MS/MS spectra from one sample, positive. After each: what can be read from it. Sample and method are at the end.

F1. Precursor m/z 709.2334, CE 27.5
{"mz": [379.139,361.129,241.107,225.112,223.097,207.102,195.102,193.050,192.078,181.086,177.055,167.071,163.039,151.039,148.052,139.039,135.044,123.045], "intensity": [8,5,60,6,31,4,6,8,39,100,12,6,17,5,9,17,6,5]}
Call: Level 4: C33H40O17 | [M+H]+.
Peak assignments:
- m/z 123.045 C7H7O2+
- m/z 135.044 C8H7O2+
- m/z 139.039 C7H7O3+
- m/z 151.039 C8H7O3+
- m/z 163.039 C9H7O3+
- m/z 167.071 C9H11O3+
- m/z 177.055 C10H9O3+
- m/z 181.086 C10H13O3+
- m/z 192.078 C11H12O3+•
- m/z 193.050 C10H9O4+
- m/z 195.102 C11H15O3+
- m/z 207.102 C12H15O3+
- m/z 223.097 C12H15O4+
- m/z 225.112 C12H17O4+
- m/z 241.107 C12H17O5+
- m/z 361.129 C19H21O7+
- m/z 379.139 C19H23O8+

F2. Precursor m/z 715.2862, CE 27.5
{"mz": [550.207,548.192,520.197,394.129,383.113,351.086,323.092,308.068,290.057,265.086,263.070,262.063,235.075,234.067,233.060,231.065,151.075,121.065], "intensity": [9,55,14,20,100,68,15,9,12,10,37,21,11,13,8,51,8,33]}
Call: Level 3: related to the [M+H]+ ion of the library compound, COc1cc(C2c3c(cc(OC)c(O)c3OC)C=C(C(=O)NCCc3ccc(O)cc3)C2C(=O)NCCc2ccc(O)cc2)cc(OC)c1O, with +CH2O (+30.0106 Da). Likely C39H42N2O11, observed as [M+H]+.
Peak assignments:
- m/z 121.065 C8H9O+
- m/z 151.075 C9H11O2+
- m/z 231.065 C13H11O4+
- m/z 233.060 C16H9O2+
- m/z 234.067 C16H10O2+•
- m/z 235.075 C16H11O2+
- m/z 262.063 C17H10O3+•
- m/z 263.070 C17H11O3+
- m/z 265.086 C17H13O3+
- m/z 290.057 C18H10O4+•
- m/z 323.092 C19H15O5+
- m/z 351.086 C20H15O6+
- m/z 383.113 C21H19O7+
- m/z 394.129 C22H20NO6+
- m/z 520.197 C29H30NO8+
- m/z 548.192 C30H30NO9+
- m/z 550.207 C30H32NO9+

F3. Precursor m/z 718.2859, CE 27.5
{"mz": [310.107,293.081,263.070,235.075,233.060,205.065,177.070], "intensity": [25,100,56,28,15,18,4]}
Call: No confident match or formula.

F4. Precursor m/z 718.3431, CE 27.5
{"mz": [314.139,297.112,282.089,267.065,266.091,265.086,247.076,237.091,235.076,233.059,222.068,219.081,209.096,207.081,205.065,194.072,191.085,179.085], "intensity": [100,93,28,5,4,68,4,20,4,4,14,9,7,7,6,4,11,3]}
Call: Unknown.

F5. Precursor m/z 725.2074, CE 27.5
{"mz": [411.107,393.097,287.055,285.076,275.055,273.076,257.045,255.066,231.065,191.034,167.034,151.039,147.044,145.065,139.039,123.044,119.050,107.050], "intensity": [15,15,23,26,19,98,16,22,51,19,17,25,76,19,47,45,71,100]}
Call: Ion C36H37O16+, likely [M+H]+ of C36H36O16; structure open. Class: Flavonoids. Confidence 0.96.
Peak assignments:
- m/z 107.050 C7H7O+
- m/z 119.050 C8H7O+
- m/z 123.044 C7H7O2+
- m/z 139.039 C7H7O3+
- m/z 145.065 C10H9O+
- m/z 147.044 C9H7O2+
- m/z 151.039 C8H7O3+
- m/z 167.034 C8H7O4+
- m/z 191.034 C10H7O4+
- m/z 231.065 C13H11O4+
- m/z 255.066 C15H11O4+
- m/z 257.045 C14H9O5+
- m/z 273.076 C15H13O5+
- m/z 275.055 C14H11O6+
- m/z 285.076 C16H13O5+
- m/z 287.055 C15H11O6+
- m/z 393.097 C22H17O7+
- m/z 411.107 C22H19O8+
Possible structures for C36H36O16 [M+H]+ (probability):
- OCC1OC(OC2Cc3c(O)cc(O)c(C4c5c(O)cc(O)cc5OC(c5ccc(O)cc5)C4O)c3OC2c2ccc(O)c(O)c2)C(O)C(O)C1O, p=9%
- OCC1OC(OC2C(c3ccc(O)cc3)Oc3cc(O)cc(O)c3C2c2c(O)cc(O)c3c2OC(c2ccc(O)c(O)c2)C(O)C3)C(O)C(O)C1O, p=4%
- not listed, p=87%

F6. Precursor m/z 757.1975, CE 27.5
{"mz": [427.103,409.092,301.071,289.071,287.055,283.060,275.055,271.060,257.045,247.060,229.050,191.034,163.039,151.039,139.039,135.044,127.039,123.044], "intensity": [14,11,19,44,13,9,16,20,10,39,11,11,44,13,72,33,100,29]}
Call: Ion C36H37O18+, likely [M+H]+ of C36H36O18; structure open. Confidence 0.78.
Peak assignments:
- m/z 123.044 C7H7O2+
- m/z 127.039 C6H7O3+
- m/z 135.044 C8H7O2+
- m/z 139.039 C7H7O3+
- m/z 151.039 C8H7O3+
- m/z 163.039 C9H7O3+
- m/z 191.034 C10H7O4+
- m/z 229.050 C13H9O4+
- m/z 247.060 C13H11O5+
- m/z 257.045 C14H9O5+
- m/z 271.060 C15H11O5+
- m/z 275.055 C14H11O6+
- m/z 283.060 C16H11O5+
- m/z 287.055 C15H11O6+
- m/z 289.071 C15H13O6+
- m/z 301.071 C16H13O6+
- m/z 409.092 C22H17O8+
- m/z 427.103 C22H19O9+

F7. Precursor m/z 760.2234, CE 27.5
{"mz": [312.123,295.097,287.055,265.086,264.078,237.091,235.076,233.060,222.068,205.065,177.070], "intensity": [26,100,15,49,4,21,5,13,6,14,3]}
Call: Unassigned.

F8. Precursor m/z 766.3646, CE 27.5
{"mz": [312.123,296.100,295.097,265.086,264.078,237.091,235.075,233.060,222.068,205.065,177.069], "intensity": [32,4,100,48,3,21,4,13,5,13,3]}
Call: Not annotated.

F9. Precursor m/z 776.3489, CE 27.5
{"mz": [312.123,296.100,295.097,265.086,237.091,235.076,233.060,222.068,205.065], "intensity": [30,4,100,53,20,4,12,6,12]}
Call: Unknown.

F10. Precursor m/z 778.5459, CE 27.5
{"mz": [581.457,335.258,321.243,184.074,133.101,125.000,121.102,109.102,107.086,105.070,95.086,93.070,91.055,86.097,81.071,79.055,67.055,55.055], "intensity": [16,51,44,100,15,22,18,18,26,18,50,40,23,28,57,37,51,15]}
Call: Level 4: C44H76NO10+.
Peak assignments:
- m/z 55.055 C4H7+
- m/z 67.055 C5H7+
- m/z 79.055 C6H7+
- m/z 81.071 C6H9+
- m/z 86.097 C5H12N+
- m/z 91.055 C7H7+
- m/z 93.070 C7H9+
- m/z 95.086 C7H11+
- m/z 105.070 C8H9+
- m/z 107.086 C8H11+
- m/z 109.102 C8H13+
- m/z 121.102 C9H13+
- m/z 133.101 C10H13+
- m/z 184.074 C9H12O4+•
- m/z 321.243 C20H33O3+
- m/z 335.258 C21H35O3+
- m/z 581.457 C38H61O4+

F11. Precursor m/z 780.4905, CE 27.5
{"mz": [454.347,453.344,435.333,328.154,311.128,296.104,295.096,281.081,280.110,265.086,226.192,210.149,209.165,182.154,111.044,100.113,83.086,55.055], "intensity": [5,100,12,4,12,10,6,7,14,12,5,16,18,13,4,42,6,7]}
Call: Not annotated.

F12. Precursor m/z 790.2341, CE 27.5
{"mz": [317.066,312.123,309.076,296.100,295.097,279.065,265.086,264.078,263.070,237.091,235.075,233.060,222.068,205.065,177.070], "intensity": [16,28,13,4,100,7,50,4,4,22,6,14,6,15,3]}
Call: Unknown.

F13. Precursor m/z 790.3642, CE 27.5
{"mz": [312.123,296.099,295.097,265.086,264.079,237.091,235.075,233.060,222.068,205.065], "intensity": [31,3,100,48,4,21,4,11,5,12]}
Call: Unknown.

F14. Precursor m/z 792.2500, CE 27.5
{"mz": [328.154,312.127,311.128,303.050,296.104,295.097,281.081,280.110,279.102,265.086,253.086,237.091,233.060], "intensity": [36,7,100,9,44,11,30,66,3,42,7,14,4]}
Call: No annotation.

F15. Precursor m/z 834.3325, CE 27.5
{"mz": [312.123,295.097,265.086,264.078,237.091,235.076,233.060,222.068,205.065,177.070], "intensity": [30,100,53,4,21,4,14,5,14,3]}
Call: No confident match or formula.

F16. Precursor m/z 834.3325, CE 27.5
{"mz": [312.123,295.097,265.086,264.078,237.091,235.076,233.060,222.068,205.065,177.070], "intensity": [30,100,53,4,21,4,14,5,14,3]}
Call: Not annotated.

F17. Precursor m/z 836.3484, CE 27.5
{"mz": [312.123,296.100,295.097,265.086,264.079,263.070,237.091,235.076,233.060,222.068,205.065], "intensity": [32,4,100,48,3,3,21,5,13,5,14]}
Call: No confident match or formula.

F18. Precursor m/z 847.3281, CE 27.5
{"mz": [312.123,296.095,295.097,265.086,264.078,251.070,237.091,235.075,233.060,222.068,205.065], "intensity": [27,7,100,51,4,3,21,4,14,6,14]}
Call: No annotation.

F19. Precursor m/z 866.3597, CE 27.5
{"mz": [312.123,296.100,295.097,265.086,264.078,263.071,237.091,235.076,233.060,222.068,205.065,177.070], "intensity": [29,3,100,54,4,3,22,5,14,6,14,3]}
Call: Unassigned.

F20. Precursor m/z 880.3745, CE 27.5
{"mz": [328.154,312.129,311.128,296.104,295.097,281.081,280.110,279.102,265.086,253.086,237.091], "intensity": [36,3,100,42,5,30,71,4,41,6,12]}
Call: No confident match or formula.

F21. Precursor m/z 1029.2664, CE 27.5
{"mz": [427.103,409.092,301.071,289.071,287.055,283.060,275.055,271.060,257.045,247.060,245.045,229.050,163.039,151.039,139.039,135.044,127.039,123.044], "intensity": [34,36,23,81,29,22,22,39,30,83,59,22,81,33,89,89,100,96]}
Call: Ion C51H49O23+, likely [M+H]+ of C51H48O23; structure open. Class: Flavonoids. Confidence 0.93.
Peak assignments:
- m/z 123.044 C7H7O2+
- m/z 127.039 C6H7O3+
- m/z 135.044 C8H7O2+
- m/z 139.039 C7H7O3+
- m/z 151.039 C8H7O3+
- m/z 163.039 C9H7O3+
- m/z 229.050 C13H9O4+
- m/z 245.045 C13H9O5+
- m/z 247.060 C13H11O5+
- m/z 257.045 C14H9O5+
- m/z 271.060 C15H11O5+
- m/z 275.055 C14H11O6+
- m/z 283.060 C16H11O5+
- m/z 287.055 C15H11O6+
- m/z 289.071 C15H13O6+
- m/z 301.071 C16H13O6+
- m/z 409.092 C22H17O8+
- m/z 427.103 C22H19O9+

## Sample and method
Source given for the study: Laurus nobilis
Acquired on: Q Exactive
Project: Reference metabolome of Laurus nobilis, several tissues, redundant spectra removed
